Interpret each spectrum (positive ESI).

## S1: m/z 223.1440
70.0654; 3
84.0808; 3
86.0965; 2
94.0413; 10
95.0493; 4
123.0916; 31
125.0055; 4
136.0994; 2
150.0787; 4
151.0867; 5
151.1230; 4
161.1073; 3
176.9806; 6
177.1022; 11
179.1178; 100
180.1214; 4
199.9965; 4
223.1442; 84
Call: Composition C12H19N2O2+; not identified further. Class: Diazines. Retention 3.6 min.
Assigned peaks: 223.1442 C12H19N2O2+ (precursor) | 179.1178 C10H15N2O+ | 177.1022 C10H13N2O+ | 151.0867 C8H11N2O+ | 123.0916 C7H11N2+ | 95.0493 C6H7O+ | 94.0413 C6H6O+•

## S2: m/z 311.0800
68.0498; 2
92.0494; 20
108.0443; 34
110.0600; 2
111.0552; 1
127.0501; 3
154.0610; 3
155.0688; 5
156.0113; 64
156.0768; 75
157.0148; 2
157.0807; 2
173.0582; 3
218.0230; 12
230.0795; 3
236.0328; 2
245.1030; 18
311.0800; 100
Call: [M+H]+, C12H14N4O4S, COc1cc(NS(=O)(=O)c2ccc(N)cc2)nc(OC)n1, Sulfadimethoxine [level 2] Ambiguous: Sulfadoxine (COc1ncnc(NS(=O)(=O)c2ccc(N)cc2)c1OC) fits too. Belongs to Benzenoids > Benzene and substituted derivatives. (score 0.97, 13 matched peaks). Retention 3.6 min.
Assigned peaks: 311.0800 C12H15N4O4S+ (precursor) | 245.1030 C12H13N4O2+ | 218.0230 C6H8N3O4S+ | 156.0768 C6H10N3O2+ | 156.0113 C6H6NO2S+ | 154.0610 C6H8N3O2+ | 127.0501 C5H7N2O2+ | 110.0600 C6H8NO+ | 108.0443 C6H6NO+ | 92.0494 C6H6N+

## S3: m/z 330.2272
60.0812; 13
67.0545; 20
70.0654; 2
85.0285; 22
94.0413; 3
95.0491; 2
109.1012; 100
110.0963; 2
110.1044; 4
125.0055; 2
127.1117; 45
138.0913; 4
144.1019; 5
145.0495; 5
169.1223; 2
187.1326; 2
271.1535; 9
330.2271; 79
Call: C17H32NO5+; most likely C17H31NO5 as [M+H]+. No structure assigned. Retention 3.6 min.
Assigned peaks: 330.2271 C17H32NO5+ (precursor) | 271.1535 C14H23O5+ | 145.0495 C6H9O4+ | 144.1019 C7H14NO2+ | 127.1117 C8H15O+ | 109.1012 C8H13+ | 85.0285 C4H5O2+ | 67.0545 C5H7+ | 60.0812 C3H10N+

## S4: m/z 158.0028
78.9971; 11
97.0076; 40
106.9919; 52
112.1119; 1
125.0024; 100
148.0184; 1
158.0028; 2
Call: Unassigned. Retention 3.6 min.

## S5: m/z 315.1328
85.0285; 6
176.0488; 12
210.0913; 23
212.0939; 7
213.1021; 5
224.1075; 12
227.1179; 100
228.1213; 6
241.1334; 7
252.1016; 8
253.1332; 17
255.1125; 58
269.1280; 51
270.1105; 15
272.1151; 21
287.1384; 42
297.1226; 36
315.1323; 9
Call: C17H19N2O4+; most likely C17H18N2O4 as [M+H]+. No structure assigned. Class: Tetrapyrroles and derivatives. Retention 3.7 min.
Chance of each structure for C17H18N2O4 [M+H]+: 0.18 C=CC1=C(C)C(=O)NC1=Cc1[nH]c(C=O)c(CCC(=O)O)c1C | 0.09 C=CC1=C(C)C(=Cc2[nH]c(C=O)c(CCC(=O)O)c2C)NC1=O | 0.73 none of these
Assigned peaks: 315.1323 C17H19N2O4+ (precursor) | 297.1226 C17H17N2O3+ | 287.1384 C16H19N2O3+ | 272.1151 C15H16N2O3+• | 269.1280 C16H17N2O2+ | 255.1125 C15H15N2O2+ | 253.1332 C16H17N2O+ | 252.1016 C16H14NO2+ | 241.1334 C15H17N2O+ | 227.1179 C14H15N2O+ | 224.1075 C15H14NO+ | 213.1021 C13H13N2O+ | 210.0913 C14H12NO+ | 85.0285 C4H5O2+

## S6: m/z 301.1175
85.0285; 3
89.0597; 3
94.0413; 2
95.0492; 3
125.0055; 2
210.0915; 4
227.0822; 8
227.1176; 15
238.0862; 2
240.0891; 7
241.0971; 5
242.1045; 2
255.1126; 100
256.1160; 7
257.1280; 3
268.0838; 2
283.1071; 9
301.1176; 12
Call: C16H17N2O4+; most likely C16H16N2O4 as [M+H]+. No structure assigned. Retention 3.7 min.
Chance of each structure for C16H16N2O4 [M+H]+: 0.05 C=CC1=C(C)C(=CC2=C(C)C(=CCC(=O)O)C(=O)N2)NC1=O (in silico) | 0.05 C=CC1=C(C)C(=O)NC1=CC1=C(C)C(=CCC(=O)O)C(=O)N1 (in silico) | 0.90 none of these
Assigned peaks: 301.1176 C16H17N2O4+ (precursor) | 283.1071 C16H15N2O3+ | 255.1126 C15H15N2O2+ | 241.0971 C14H13N2O2+ | 227.1176 C14H15N2O+ | 227.0822 C13H11N2O2+ | 210.0915 C14H12NO+

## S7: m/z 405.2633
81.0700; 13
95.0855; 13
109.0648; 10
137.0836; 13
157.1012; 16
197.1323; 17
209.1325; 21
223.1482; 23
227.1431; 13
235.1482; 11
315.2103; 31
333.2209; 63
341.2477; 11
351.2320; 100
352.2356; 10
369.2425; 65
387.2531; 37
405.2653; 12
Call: Composition C24H37O5+; not identified further. Class: Steroids and steroid derivatives. Retention 3.8 min.
Assigned peaks: 405.2653 C24H37O5+ (precursor) | 387.2531 C24H35O4+ | 369.2425 C24H33O3+ | 351.2320 C24H31O2+ | 341.2477 C23H33O2+ | 333.2209 C24H29O+ | 315.2103 C24H27+ | 227.1431 C16H19O+ | 209.1325 C16H17+ | 197.1323 C15H17+ | 157.1012 C12H13+ | 109.0648 C7H9O+ | 95.0855 C7H11+ | 81.0700 C6H9+

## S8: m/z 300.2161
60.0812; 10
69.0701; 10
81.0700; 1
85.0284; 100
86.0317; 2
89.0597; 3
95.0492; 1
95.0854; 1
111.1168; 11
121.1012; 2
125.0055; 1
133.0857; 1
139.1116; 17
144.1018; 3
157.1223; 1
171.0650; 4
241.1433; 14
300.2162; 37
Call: Fragments are those of a acylcarnitine. Mass fits CAR 9:1, C16H29NO4, as [M+H]+. Double-bond position and branching are not determined. Retention 3.8 min.
Assigned peaks: 300.2162 C16H30NO4+ (precursor) | 241.1433 C13H21O4+ | 139.1116 C9H15O+ | 111.1168 C8H15+ | 85.0284 C4H5O2+ | 69.0701 C5H9+ | 60.0812 C3H10N+

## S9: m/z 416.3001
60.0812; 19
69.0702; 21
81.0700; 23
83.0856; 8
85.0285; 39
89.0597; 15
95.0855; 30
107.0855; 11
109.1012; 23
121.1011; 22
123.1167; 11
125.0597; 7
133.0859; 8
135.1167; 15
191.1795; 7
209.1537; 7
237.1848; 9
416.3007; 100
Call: acylcarnitine; CAR 15:1;O2; C22H41NO6; [M+H]+. Retention 3.9 min.
Assigned peaks: 416.3007 C22H42NO6+ (precursor) | 237.1848 C15H25O2+ | 209.1537 C13H21O2+ | 191.1795 C14H23+ | 135.1167 C10H15+ | 125.0597 C7H9O2+ | 123.1167 C9H15+ | 121.1011 C9H13+ | 109.1012 C8H13+ | 107.0855 C8H11+ | 95.0855 C7H11+ | 85.0285 C4H5O2+ | 83.0856 C6H11+ | 81.0700 C6H9+ | 69.0702 C5H9+ | 60.0812 C3H10N+

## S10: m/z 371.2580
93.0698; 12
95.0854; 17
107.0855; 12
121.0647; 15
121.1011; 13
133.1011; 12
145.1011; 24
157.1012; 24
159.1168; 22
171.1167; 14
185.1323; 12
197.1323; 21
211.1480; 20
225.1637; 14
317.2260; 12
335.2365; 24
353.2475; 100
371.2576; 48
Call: Composition C24H35O3+; not identified further. Class: Steroids and steroid derivatives. Retention 3.9 min.
Assigned peaks: 371.2576 C24H35O3+ (precursor) | 353.2475 C24H33O2+ | 335.2365 C24H31O+ | 317.2260 C24H29+ | 225.1637 C17H21+ | 211.1480 C16H19+ | 197.1323 C15H17+ | 185.1323 C14H17+ | 171.1167 C13H15+ | 159.1168 C12H15+ | 157.1012 C12H13+ | 145.1011 C11H13+ | 121.1011 C9H13+ | 121.0647 C8H9O+ | 107.0855 C8H11+ | 95.0854 C7H11+ | 93.0698 C7H9+

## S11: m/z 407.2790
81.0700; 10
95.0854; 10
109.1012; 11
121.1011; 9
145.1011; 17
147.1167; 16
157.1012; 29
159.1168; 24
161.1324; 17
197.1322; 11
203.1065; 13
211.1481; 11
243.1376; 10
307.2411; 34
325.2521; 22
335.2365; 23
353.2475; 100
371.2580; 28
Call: 3-alpha-7-beta-12-keto, C24H38O5, [M+H]+, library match (level 2). SMILES CC(CCC(=O)O)C1CCC2C3C(O)CC4CC(O)CCC4(C)C3CC(=O)C12C. Belongs to Lipids and lipid-like molecules > Steroids and steroid derivatives. Retention 3.9 min.
Assigned peaks: 371.2580 C24H35O3+ | 353.2475 C24H33O2+ | 335.2365 C24H31O+ | 325.2521 C23H33O+ | 307.2411 C23H31+ | 211.1481 C16H19+ | 197.1322 C15H17+ | 161.1324 C12H17+ | 159.1168 C12H15+ | 157.1012 C12H13+ | 147.1167 C11H15+ | 145.1011 C11H13+ | 121.1011 C9H13+ | 109.1012 C8H13+ | 95.0854 C7H11+ | 81.0700 C6H9+

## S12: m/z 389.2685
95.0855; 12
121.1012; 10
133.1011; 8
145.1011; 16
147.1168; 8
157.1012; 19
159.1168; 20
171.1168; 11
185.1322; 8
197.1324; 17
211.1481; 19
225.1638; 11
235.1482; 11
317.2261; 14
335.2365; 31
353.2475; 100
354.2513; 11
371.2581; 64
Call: Composition C24H37O4+; not identified further. Retention 4.0 min.
Assigned peaks: 371.2581 C24H35O3+ | 353.2475 C24H33O2+ | 335.2365 C24H31O+ | 317.2261 C24H29+ | 225.1638 C17H21+ | 211.1481 C16H19+ | 197.1324 C15H17+ | 185.1322 C14H17+ | 171.1168 C13H15+ | 159.1168 C12H15+ | 157.1012 C12H13+ | 147.1168 C11H15+ | 145.1011 C11H13+ | 121.1012 C9H13+ | 95.0855 C7H11+

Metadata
Organism: Homo sapiens
Acquired on: Q Exactive
Study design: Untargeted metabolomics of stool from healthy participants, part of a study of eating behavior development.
Sample metadata: method: C18 RP-UHPLC, Q Exactive, positive mode; clinical group: healthy; material: stool; extract: ethanol-water (9:1)
Study: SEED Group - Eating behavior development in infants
Tags: Metabolomics
